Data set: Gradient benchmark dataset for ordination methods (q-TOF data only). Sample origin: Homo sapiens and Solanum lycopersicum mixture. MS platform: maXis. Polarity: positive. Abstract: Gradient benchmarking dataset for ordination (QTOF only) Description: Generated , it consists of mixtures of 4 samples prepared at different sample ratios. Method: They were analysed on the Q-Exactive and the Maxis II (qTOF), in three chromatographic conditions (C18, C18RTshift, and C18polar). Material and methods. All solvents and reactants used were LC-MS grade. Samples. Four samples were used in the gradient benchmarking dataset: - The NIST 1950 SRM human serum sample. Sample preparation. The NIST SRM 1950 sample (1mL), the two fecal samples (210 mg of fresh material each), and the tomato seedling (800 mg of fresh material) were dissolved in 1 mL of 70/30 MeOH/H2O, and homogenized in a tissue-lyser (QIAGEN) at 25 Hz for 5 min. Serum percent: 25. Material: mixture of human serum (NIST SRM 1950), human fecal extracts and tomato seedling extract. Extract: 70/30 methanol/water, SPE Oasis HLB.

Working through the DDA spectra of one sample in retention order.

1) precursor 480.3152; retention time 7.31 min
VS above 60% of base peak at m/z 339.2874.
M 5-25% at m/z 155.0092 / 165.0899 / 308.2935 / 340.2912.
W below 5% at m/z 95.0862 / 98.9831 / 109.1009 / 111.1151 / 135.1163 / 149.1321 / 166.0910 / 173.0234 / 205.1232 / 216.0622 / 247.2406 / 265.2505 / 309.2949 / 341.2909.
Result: [M+H]+ of LPE 18:1, C23H46NO7P. (p = 0.95).
Peaks:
- m/z 339.2874 C21H39O3+
- m/z 308.2935 C20H38NO+
- m/z 265.2505 C18H33O+
- m/z 165.0899 C10H13O2+
- m/z 155.0092 C3H8O5P+

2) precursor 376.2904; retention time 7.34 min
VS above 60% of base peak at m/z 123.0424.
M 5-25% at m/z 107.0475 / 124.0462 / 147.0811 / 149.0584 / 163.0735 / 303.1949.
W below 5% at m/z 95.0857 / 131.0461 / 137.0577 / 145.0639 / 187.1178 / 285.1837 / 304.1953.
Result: The ion is C23H38NO3+. (p = 0.99).
Peaks:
- m/z 303.1949 C19H27O3+
- m/z 163.0735 C10H11O2+
- m/z 149.0584 C9H9O2+
- m/z 147.0811 C10H11O+
- m/z 145.0639 C10H9O+
- m/z 123.0424 C7H7O2+
- m/z 107.0475 C7H7O+

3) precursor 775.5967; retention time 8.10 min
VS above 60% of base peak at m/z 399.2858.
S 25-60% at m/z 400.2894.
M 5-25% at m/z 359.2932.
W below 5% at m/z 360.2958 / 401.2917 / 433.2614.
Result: The ion is C48H80NaO6+. Likely class: Steroids and steroid derivatives. (p = 1.00).
Ranked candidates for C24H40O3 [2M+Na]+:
- Lithocholic acid, CC(CCC(=O)O)C1CCC2C3CCC4CC(O)CCC4(C)C3CCC12C: 30%
- something else: 70%

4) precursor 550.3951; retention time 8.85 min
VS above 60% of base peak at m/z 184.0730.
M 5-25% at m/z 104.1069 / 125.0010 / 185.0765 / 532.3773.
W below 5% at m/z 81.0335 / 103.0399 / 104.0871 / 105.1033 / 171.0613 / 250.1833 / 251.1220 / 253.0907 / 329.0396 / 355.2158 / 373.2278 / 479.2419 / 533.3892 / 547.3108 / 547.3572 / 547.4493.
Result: [M+H]+ of LPC 20:1, C28H56NO7P. (p = 0.96).
Peaks:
- m/z 532.3773 C28H55NO6P+
- m/z 184.0730 C5H15NO4P+
- m/z 125.0010 C2H6O4P+
- m/z 104.1069 C5H14NO+

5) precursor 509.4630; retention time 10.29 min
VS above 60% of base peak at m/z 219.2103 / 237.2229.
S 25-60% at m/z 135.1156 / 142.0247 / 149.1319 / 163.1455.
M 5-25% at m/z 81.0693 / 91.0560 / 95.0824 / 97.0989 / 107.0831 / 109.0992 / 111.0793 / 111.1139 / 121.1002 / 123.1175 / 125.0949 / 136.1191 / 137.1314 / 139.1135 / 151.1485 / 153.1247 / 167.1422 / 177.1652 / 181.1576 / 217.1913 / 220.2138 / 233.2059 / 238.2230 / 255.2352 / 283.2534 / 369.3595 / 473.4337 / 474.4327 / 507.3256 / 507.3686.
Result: The ion is C32H61O4+. (p = 1.00).
Peaks:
- m/z 473.4337 C32H57O2+
- m/z 237.2229 C16H29O+
- m/z 219.2103 C16H27+
- m/z 181.1576 C12H21O+
- m/z 177.1652 C13H21+
- m/z 167.1422 C11H19O+
- m/z 151.1485 C11H19+
- m/z 149.1319 C11H17+
- m/z 139.1135 C9H15O+
- m/z 137.1314 C10H17+
- m/z 135.1156 C10H15+
- m/z 125.0949 C8H13O+
- m/z 123.1175 C9H15+
- m/z 121.1002 C9H13+
- m/z 111.0793 C7H11O+
- m/z 109.0992 C8H13+
- m/z 91.0560 C7H7+
- m/z 81.0693 C6H9+

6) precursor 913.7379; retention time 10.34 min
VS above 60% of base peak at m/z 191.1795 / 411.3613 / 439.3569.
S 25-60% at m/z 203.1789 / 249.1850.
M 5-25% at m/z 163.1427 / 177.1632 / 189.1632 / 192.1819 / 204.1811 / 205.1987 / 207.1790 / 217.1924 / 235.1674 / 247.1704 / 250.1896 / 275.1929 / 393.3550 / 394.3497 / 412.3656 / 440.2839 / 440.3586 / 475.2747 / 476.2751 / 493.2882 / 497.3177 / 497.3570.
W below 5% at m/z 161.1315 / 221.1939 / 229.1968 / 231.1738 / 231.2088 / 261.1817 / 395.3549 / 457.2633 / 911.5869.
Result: The ion is C60H97O6+. (p = 0.96).
Peaks:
- m/z 497.3570 C32H49O4+
- m/z 497.3177 C38H41+
- m/z 457.2633 C27H37O6+
- m/z 439.3569 C30H47O2+
- m/z 411.3613 C29H47O+
- m/z 393.3550 C29H45+
- m/z 249.1850 C16H25O2+
- m/z 247.1704 C16H23O2+
- m/z 235.1674 C15H23O2+
- m/z 231.1738 C16H23O+
- m/z 229.1968 C17H25+
- m/z 217.1924 C16H25+
- m/z 203.1789 C15H23+
- m/z 191.1795 C14H23+
- m/z 189.1632 C14H21+
- m/z 177.1632 C13H21+
Ranked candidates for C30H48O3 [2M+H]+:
- Oleanolic acid, CC1(C)CCC2(C(=O)O)CCC3(C)C(=CCC4C5(C)CCC(O)C(C)(C)C5CCC43C)C2C1: 30%
- Ursolic acid, CC1CCC2(C(=O)O)CCC3(C)C(=CCC4C5(C)CCC(O)C(C)(C)C5CCC43C)C2C1C: 26%
- Katonic acid, CC1(C(=O)O)CCC2(C)CCC3(C)C(=CCC4C5(C)CCC(O)C(C)(C)C5CCC43C)C2C1: 5%
- something else: 39%

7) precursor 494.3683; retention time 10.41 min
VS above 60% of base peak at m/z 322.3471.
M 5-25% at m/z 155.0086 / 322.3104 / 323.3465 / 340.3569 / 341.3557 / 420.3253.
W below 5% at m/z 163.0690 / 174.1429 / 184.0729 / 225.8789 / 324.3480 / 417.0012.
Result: [M+H]+ of LPE O-20:1, C25H52NO6P. (p = 0.96).
Peaks:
- m/z 420.3253 C22H47NO4P+
- m/z 340.3569 C22H46NO+
- m/z 322.3471 C22H44N+
- m/z 322.3104 C21H40NO+
- m/z 184.0729 C5H15NO4P+
- m/z 155.0086 C3H8O5P+

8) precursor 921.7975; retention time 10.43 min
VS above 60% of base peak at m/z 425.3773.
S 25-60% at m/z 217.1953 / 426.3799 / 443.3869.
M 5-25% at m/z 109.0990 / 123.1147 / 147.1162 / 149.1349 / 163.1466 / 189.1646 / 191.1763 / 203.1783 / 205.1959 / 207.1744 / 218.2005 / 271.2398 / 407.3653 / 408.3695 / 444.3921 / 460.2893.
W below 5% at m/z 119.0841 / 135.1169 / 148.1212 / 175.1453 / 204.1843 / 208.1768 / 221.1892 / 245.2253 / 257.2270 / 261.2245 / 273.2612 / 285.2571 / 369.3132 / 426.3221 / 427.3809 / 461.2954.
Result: The ion is C60H105O6+. (p = 0.96).
Peaks:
- m/z 443.3869 C30H51O2+
- m/z 425.3773 C30H49O+
- m/z 407.3653 C30H47+
- m/z 369.3132 C26H41O+
- m/z 271.2398 C20H31+
- m/z 221.1892 C15H25O+
- m/z 217.1953 C16H25+
- m/z 207.1744 C14H23O+
- m/z 205.1959 C15H25+
- m/z 203.1783 C15H23+
- m/z 189.1646 C14H21+
- m/z 163.1466 C12H19+
- m/z 147.1162 C11H15+
Ranked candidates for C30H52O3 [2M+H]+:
- Protopanaxadiol, CC(C)=CCCC(C)(O)C1CCC2(C)C1C(O)CC1C3(C)CCC(O)C(C)(C)C3CCC12C: 30%
- Neopanaxadiol, CC(=CCCC(C)(C)O)C1CCC2(C)C1C(O)CC1C3(C)CCC(O)C(C)(C)C3CCC12C: 17%
- Panaxadiol, CC1(C)CCCC(C)(C2CCC3(C)C2C(O)CC2C4(C)CCC(O)C(C)(C)C4CCC23C)O1: 9%
- something else: 44%

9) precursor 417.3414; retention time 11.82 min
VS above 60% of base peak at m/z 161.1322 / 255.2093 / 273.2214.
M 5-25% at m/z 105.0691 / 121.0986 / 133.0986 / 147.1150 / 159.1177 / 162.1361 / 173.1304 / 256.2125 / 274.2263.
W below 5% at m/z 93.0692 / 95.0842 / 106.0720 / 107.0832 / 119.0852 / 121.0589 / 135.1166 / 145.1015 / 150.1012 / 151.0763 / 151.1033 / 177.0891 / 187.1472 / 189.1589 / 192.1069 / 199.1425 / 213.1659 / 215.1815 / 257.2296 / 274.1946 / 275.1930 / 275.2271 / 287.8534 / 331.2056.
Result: [M+H]+ of C27H44O3: Tigogenin, CC1CCC2(OC1)OC1CC3C4CCC5CC(O)CCC5(C)C4CCC3(C)C1C2C, or an isomer much like it. Likely class: Prenol lipids. (p = 0.91).
Peaks:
- m/z 273.2214 C19H29O+
- m/z 255.2093 C19H27+
- m/z 215.1815 C16H23+
- m/z 173.1304 C13H17+
- m/z 161.1322 C12H17+
- m/z 159.1177 C12H15+
- m/z 151.0763 C9H11O2+
- m/z 147.1150 C11H15+
- m/z 105.0691 C8H9+
Ranked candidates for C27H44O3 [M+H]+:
- Tigogenin, CC1CCC2(OC1)OC1CC3C4CCC5CC(O)CCC5(C)C4CCC3(C)C1C2C: 37%
- CC1CCC2(OC1)OC1CC3C4CCC5CCC(O)CC5(C)C4CCC3(C)C1C2C: 9%
- CC1=C(CCC(C)CO)OC2CC3C4CCC5CC(O)CCC5(C)C4CCC3(C)C12: 3%
- something else: 51%

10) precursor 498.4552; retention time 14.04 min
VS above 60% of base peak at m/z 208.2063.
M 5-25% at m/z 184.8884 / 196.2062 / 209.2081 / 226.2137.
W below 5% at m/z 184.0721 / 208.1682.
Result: The ion is C30H60NO4+. (p = 0.99).
Peaks:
- m/z 226.2137 C14H28NO+
- m/z 208.2063 C14H26N+
- m/z 196.2062 C13H26N+

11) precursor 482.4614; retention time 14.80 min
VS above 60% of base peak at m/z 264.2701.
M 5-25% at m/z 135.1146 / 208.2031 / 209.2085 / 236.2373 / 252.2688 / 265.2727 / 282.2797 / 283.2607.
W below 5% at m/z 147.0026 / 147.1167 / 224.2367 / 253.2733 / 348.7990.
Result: Ion C30H60NO3+, likely [M+H]+ of C30H59NO3; structure open. (p = 0.97).
Peaks:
- m/z 283.2607 C18H35O2+
- m/z 282.2797 C18H36NO+
- m/z 264.2701 C18H34N+
- m/z 252.2688 C17H34N+
- m/z 236.2373 C16H30N+
- m/z 224.2367 C15H30N+

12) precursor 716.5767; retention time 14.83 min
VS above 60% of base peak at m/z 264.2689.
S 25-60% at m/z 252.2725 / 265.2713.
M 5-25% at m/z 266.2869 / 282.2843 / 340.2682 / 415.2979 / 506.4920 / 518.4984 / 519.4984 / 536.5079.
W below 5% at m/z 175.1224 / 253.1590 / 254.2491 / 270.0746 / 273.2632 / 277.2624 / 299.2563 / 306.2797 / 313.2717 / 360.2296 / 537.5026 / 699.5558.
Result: Ion C40H78NO9+, likely [M+H]+ of C40H77NO9; structure open. (p = 0.96).
Peaks:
- m/z 537.5026 C38H65O+
- m/z 536.5079 C34H66NO3+
- m/z 518.4984 C34H64NO2+
- m/z 506.4920 C33H64NO2+
- m/z 360.2296 C25H30NO+
- m/z 313.2717 C19H37O3+
- m/z 266.2869 C18H36N+
- m/z 264.2689 C18H34N+
- m/z 254.2491 C16H32NO+
- m/z 253.1590 C18H21O+

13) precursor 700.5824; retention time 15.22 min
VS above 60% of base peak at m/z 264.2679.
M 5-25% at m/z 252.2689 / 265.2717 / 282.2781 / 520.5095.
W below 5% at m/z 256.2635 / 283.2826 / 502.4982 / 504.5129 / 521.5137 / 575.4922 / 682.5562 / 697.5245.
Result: Ion C40H78NO8+, likely [M+H]+ of C40H77NO8; structure open. (p = 1.00).
Peaks:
- m/z 520.5095 C34H66NO2+
- m/z 502.4982 C34H64NO+
- m/z 282.2781 C18H36NO+
- m/z 264.2679 C18H34N+
- m/z 252.2689 C17H34N+

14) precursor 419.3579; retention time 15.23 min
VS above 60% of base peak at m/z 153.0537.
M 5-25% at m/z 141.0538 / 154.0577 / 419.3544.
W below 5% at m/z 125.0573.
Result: Ion C27H47O3+, likely [M+H]+ of C27H46O3; structure open. (p = 0.91).
Peaks:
- m/z 419.3544 C27H47O3+ (precursor)
- m/z 153.0537 C8H9O3+
- m/z 141.0538 C7H9O3+
Ranked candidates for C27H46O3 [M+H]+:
- CCCCCCCCCCCCCCCCCCCCC1=CC(=O)C=C(OC)C1=O (in silico): 8%
- COc1c(O)cc(O)cc1CCC(C)CCCC(C)CCCC(C)CCC=C(C)C: 4%
- something else: 88%

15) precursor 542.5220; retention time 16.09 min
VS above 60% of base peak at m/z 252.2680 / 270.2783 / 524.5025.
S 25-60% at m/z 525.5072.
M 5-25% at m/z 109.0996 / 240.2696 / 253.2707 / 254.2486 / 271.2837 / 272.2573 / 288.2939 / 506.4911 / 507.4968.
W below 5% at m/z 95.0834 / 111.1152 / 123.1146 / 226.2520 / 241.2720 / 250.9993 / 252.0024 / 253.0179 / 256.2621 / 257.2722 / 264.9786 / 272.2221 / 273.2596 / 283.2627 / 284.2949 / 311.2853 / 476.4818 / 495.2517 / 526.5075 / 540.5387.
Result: Ion C33H68NO4+, likely [M+H]+ of C33H67NO4; structure open. Likely class: Sphingolipids. (p = 0.97).
Peaks:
- m/z 524.5025 C33H66NO3+
- m/z 506.4911 C33H64NO2+
- m/z 272.2573 C16H34NO2+
- m/z 270.2783 C17H36NO+
- m/z 254.2486 C16H32NO+
- m/z 252.2680 C17H34N+
- m/z 240.2696 C16H34N+
- m/z 109.0996 C8H13+

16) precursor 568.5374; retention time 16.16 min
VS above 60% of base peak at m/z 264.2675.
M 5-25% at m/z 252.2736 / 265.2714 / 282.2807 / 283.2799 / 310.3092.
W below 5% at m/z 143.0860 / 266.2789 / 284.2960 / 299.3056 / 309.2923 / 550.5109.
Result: Ion C35H70NO4+, likely [M+H]+ of C35H69NO4; structure open. Likely class: Sphingolipids. (p = 0.99).
Peaks:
- m/z 310.3092 C20H40NO+
- m/z 284.2960 C18H38NO+
- m/z 282.2807 C18H36NO+
- m/z 264.2675 C18H34N+
Ranked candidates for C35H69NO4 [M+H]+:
- CCCCCCCCCCCCCC=CC(O)C(CO)NC(=O)CCCCCCCCCCCCCCCOC: 18%
- something else: 82%

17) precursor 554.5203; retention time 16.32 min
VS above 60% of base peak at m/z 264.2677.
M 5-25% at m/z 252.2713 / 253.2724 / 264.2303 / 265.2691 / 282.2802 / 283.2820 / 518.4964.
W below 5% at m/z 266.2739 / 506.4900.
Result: Ion C34H68NO4+, likely [M+H]+ of C34H67NO4; structure open. (p = 1.00).
Peaks:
- m/z 518.4964 C34H64NO2+
- m/z 506.4900 C33H64NO2+
- m/z 282.2802 C18H36NO+
- m/z 264.2677 C18H34N+
- m/z 264.2303 C17H30NO+
- m/z 252.2713 C17H34N+

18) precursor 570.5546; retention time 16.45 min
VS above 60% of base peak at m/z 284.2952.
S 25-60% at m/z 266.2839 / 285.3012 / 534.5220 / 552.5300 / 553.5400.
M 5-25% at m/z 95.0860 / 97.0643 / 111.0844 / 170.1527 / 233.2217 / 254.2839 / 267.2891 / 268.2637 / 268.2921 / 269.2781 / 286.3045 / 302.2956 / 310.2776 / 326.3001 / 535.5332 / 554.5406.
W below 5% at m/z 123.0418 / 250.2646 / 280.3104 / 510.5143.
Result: [M+H]+ of Cer 35:0;O3, C35H71NO4. (p = 0.95).
Peaks:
- m/z 552.5300 C35H70NO3+
- m/z 534.5220 C35H68NO2+
- m/z 284.2952 C18H38NO+
- m/z 268.2637 C17H34NO+
- m/z 266.2839 C18H36N+
- m/z 254.2839 C17H36N+
- m/z 170.1527 C10H20NO+
- m/z 97.0643 C6H9O+
- m/z 95.0860 C7H11+
